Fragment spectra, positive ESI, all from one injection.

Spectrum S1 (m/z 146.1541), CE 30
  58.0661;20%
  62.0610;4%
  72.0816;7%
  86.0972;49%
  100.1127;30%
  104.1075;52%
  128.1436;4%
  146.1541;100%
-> The ion is C8H20NO+. Class: Organonitrogen compounds. Retention 289 s.
Assigned peaks: m/z 58.0661 C3H8N+ loss of C5H12O; m/z 62.0610 C2H8NO+ loss of C6H12; m/z 72.0816 C4H10N+ loss of C4H10O; m/z 86.0972 C5H12N+ loss of C3H8O; m/z 100.1127 C6H14N+ loss of C2H6O; m/z 104.1075 C5H14NO+ loss of C3H6; m/z 128.1436 C8H18N+ loss of H2O; m/z 146.1541 C8H20NO+ (precursor)

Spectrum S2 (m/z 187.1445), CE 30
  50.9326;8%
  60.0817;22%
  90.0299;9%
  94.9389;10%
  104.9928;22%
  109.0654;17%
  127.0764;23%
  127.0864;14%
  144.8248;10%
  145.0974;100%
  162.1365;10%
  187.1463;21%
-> The ion is C9H19N2O2+. Another ion of the same compound would help confirm this. Retention 289 s.
Assigned peaks: m/z 60.0817 C3H10N+; m/z 109.0654 C7H9O+ loss of C2H10N2O; m/z 127.0764 C7H11O2+ loss of C2H8N2; m/z 127.0864 C6H11N2O+ loss of C3H8O; m/z 145.0974 C6H13N2O2+ loss of C3H6; m/z 187.1463 C9H19N2O2+ (precursor)

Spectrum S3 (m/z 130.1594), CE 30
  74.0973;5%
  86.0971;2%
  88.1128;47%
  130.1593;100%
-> The ion is C8H20N+. Class: Organonitrogen compounds. Retention 291 s.
Assigned peaks: m/z 74.0973 C4H12N+ loss of C4H8; m/z 86.0971 C5H12N+ loss of C3H8; m/z 88.1128 C5H14N+ loss of C3H6; m/z 130.1593 C8H20N+ (precursor)

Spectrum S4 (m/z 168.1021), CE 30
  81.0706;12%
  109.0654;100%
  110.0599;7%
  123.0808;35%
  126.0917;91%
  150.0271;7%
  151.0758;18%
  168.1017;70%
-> C9H14NO2+; most likely C9H13NO2 as [M+H]+. No structure assigned. Retention 292 s.
Assigned peaks: m/z 81.0706 C6H9+ loss of C3H5NO2; m/z 109.0654 C7H9O+ loss of C2H5NO; m/z 110.0599 C6H8NO+ loss of C3H6O; m/z 123.0808 C8H11O+ loss of CH3NO; m/z 126.0917 C7H12NO+ loss of C2H2O; m/z 151.0758 C9H11O2+ loss of NH3; m/z 168.1017 C9H14NO2+ (precursor)
Ranked candidates: 30% Azaspirodecanedione, O=C1CC2(CCCC2)CC(=O)N1 as [M+H]+; 12% p-Tolyl acetate, CC(=O)Oc1ccc(C)cc1 as [M+NH4]+; 4% o-Tolyl acetate, CC(=O)Oc1ccccc1C as [M+NH4]+; 54% something else

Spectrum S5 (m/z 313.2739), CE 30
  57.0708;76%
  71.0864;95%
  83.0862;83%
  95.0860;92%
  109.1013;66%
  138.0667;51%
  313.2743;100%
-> The ion is C19H37O3+. Retention 293 s.
Assigned peaks: m/z 57.0708 C4H9+; m/z 71.0864 C5H11+; m/z 83.0862 C6H11+; m/z 95.0860 C7H11+; m/z 109.1013 C8H13+; m/z 313.2743 C19H37O3+ (precursor)

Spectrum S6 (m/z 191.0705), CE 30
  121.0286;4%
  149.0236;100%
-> The ion is C11H11O3+. Retention 293 s.
Assigned peaks: m/z 121.0286 C7H5O2+ loss of C4H6O; m/z 149.0236 C8H5O3+ loss of C3H6

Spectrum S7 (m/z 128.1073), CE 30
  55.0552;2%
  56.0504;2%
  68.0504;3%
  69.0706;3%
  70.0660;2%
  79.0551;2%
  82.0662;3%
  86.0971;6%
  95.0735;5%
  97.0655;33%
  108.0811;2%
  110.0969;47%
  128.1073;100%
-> C7H14NO+; most likely C7H13NO as [M+H]+. No structure assigned. Retention 295 s.
Assigned peaks: m/z 55.0552 C4H7+ loss of C3H7NO; m/z 56.0504 C3H6N+ loss of C4H8O; m/z 68.0504 C4H6N+ loss of C3H8O; m/z 69.0706 C5H9+ loss of C2H5NO; m/z 70.0660 C4H8N+ loss of C3H6O; m/z 79.0551 C6H7+ loss of CH7NO; m/z 82.0662 C5H8N+ loss of C2H6O; m/z 86.0971 C5H12N+ loss of C2H2O; m/z 97.0655 C6H9O+ loss of CH5N; m/z 110.0969 C7H12N+ loss of H2O; m/z 128.1073 C7H14NO+ (precursor)
Ranked candidates for C7H13NO [M+H]+: 21% 5-methyliminohexan-2-one, CN=C(C)CCC(C)=O; 79% something else

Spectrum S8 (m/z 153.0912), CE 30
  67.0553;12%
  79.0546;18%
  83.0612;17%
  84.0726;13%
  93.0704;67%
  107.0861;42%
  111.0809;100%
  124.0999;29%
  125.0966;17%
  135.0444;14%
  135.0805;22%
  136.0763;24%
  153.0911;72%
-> The ion is C9H13O2+. Retention 296 s.
Assigned peaks: m/z 67.0553 C5H7+ loss of C4H6O2; m/z 79.0546 C6H7+ loss of C3H6O2; m/z 93.0704 C7H9+ loss of C2H4O2; m/z 107.0861 C8H11+ loss of CH2O2; m/z 111.0809 C7H11O+ loss of C2H2O; m/z 125.0966 C8H13O+ loss of CO; m/z 135.0805 C9H11O+ loss of H2O; m/z 153.0911 C9H13O2+ (precursor)

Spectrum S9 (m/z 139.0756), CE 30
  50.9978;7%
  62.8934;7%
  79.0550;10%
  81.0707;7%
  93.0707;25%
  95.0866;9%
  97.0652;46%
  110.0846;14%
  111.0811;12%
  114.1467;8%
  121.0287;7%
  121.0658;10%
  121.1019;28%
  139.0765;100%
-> The ion is C8H11O2+. Retention 297 s.
Assigned peaks: m/z 79.0550 C6H7+ loss of C2H4O2; m/z 81.0707 C6H9+ loss of C2H2O2; m/z 93.0707 C7H9+ loss of CH2O2; m/z 95.0866 C7H11+ loss of CO2; m/z 97.0652 C6H9O+ loss of C2H2O; m/z 111.0811 C7H11O+ loss of CO; m/z 121.0658 C8H9O+ loss of H2O; m/z 139.0765 C8H11O2+ (precursor)
Ranked candidates for C8H10O2 [M+H]+: 4% 2-Acetyl-3,5-dimethylfuran, CC(=O)c1oc(C)cc1C; 4% 3-Acetyl-2,5-dimethylfuran, CC(=O)c1cc(C)oc1C; 4% 1-(4,5-dimethylfuran-2-yl)ethanone, CC(=O)c1cc(C)c(C)o1; 3% [(E)-hex-2-en-4-ynyl] acetate, CC#CC=CCOC(C)=O; 85% something else

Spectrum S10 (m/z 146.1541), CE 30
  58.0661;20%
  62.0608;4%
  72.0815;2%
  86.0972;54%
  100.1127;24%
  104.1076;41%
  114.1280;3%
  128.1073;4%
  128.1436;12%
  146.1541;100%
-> C8H20NO+; most likely C8H19NO as [M+H]+. No structure assigned. Class: Organonitrogen compounds. Retention 298 s.
Assigned peaks: m/z 58.0661 C3H8N+ loss of C5H12O; m/z 62.0608 C2H8NO+ loss of C6H12; m/z 72.0815 C4H10N+ loss of C4H10O; m/z 86.0972 C5H12N+ loss of C3H8O; m/z 100.1127 C6H14N+ loss of C2H6O; m/z 104.1076 C5H14NO+ loss of C3H6; m/z 114.1280 C7H16N+ loss of CH4O; m/z 128.1436 C8H18N+ loss of H2O; m/z 146.1541 C8H20NO+ (precursor)
Ranked candidates for C8H19NO [M+H]+: 31% N-ethyl-N-propylpropan-1-amine oxide, CCC[N+]([O-])(CC)CCC; 6% CCCC[N+](C)([O-])CCC (in silico); 63% something else

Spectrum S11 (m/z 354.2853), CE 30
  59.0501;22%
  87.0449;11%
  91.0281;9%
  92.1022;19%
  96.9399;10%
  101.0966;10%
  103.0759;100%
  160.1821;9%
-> C17H40NO6+; most likely C17H36O6 as [M+NH4]+. No structure assigned. Class: Organooxygen compounds. Retention 298 s.
Assigned peaks: m/z 59.0501 C3H7O+; m/z 87.0449 C4H7O2+; m/z 101.0966 C6H13O+; m/z 103.0759 C5H11O2+
Ranked candidates for C17H36O6 [M+NH4]+: 24% CCCCOCCOCCOCOCCOCCOCCCC; 76% something else

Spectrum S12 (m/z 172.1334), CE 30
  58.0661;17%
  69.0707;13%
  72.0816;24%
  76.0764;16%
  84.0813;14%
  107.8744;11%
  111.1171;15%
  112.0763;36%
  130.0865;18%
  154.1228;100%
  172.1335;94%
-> The ion is C9H18NO2+. Retention 300 s.
Assigned peaks: m/z 58.0661 C3H8N+; m/z 69.0707 C5H9+; m/z 72.0816 C4H10N+; m/z 76.0764 C3H10NO+ loss of C6H8O; m/z 84.0813 C5H10N+ loss of C4H8O2; m/z 111.1171 C8H15+ loss of CH3NO2; m/z 112.0763 C6H10NO+ loss of C3H8O; m/z 130.0865 C6H12NO2+ loss of C3H6; m/z 154.1228 C9H16NO+ loss of H2O; m/z 172.1335 C9H18NO2+ (precursor)

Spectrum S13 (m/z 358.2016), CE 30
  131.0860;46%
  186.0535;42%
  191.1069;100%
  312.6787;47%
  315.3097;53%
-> The ion is C21H28NO4+. Retention 300 s.
Assigned peaks: m/z 131.0860 C10H11+; m/z 191.1069 C12H15O2+

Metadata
Organism: Homo sapiens
MS platform: Thermo Q Exactive Orbitrap
Material: melanoma cells
Method: positive ion mode, C18 reversed phase
Strain: A375
Extract: methanol
Sample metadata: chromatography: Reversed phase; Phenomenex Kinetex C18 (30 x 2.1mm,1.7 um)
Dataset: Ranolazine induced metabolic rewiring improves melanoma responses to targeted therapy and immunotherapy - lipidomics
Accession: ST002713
